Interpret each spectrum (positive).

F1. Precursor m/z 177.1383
{"mass": [80.0494,81.0335,81.0698,84.0807,85.0647,94.0649,98.0598,113.0594,120.0805,132.0804,134.0961,146.0598,148.0754,149.0119,159.0911,177.1381], "abundance": [8,12,2,9,15,85,4,2,31,4,6,3,3,2,6,100], "annotation": ["C5H6N+ (loss of C6H11N)","","","C5H10N+ (loss of C6H7N)","","C6H8N+ (loss of C5H9N)","","","C8H10N+ (loss of C3H7N)","C9H10N+ (loss of C2H7N)","C9H12N+ (loss of C2H5N)","","","","","C11H17N2+ precursor"]}
Which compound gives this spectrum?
Ion formula C11H17N2+; adduct and structure open. (p = 1.00). Retention 90 s.
Chance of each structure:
  20% N-Methylnicotinium, CN1CCCC1c1ccc[n+](C)c1 as [M]+
  6% Methylnicotine, Cc1ccc(C2CCCN2C)cn1 as [M+H]+
  74% something else

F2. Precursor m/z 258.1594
{"mass": [94.0285,118.0648,130.0648,132.0804,134.0962,144.0800,227.1175,258.1568], "abundance": [9,43,5,11,2,2,100,3], "annotation": ["C5H4NO+","C8H8N+","C9H8N+","C9H10N+","","","C14H15N2O+ (loss of CH5N)","C15H20N3O+ precursor"]}
Best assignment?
Likely formula C15H19N3O ([M+H]+, ion C15H20N3O+). (p = 0.79). Retention 89 s.

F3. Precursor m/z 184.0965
{"mass": [95.0853,105.0697,110.0961,138.0910,166.0859,184.0963], "abundance": [6,7,2,46,100,11], "annotation": ["C7H11+ (loss of C2H3NO3)","C8H9+ (loss of CH5NO3)","","C8H12NO+ (loss of CH2O2)","C9H12NO2+ (loss of H2O)","C9H14NO3+ precursor"]}
What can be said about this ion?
Likely formula C9H13NO3 ([M+H]+, ion C9H14NO3+). (p = 0.93). Retention 92 s.

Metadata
Instrument: Q Exactive
Study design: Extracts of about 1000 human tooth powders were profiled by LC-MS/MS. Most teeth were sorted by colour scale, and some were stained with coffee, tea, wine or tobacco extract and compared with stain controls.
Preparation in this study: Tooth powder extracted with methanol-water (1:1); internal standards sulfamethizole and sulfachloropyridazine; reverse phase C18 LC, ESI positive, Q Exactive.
Extract: methanol-water (1:1)
Material: tobacco stain extract
Method: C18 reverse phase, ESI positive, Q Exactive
Run type: standard
Study: phase2 1000 teeth
Repository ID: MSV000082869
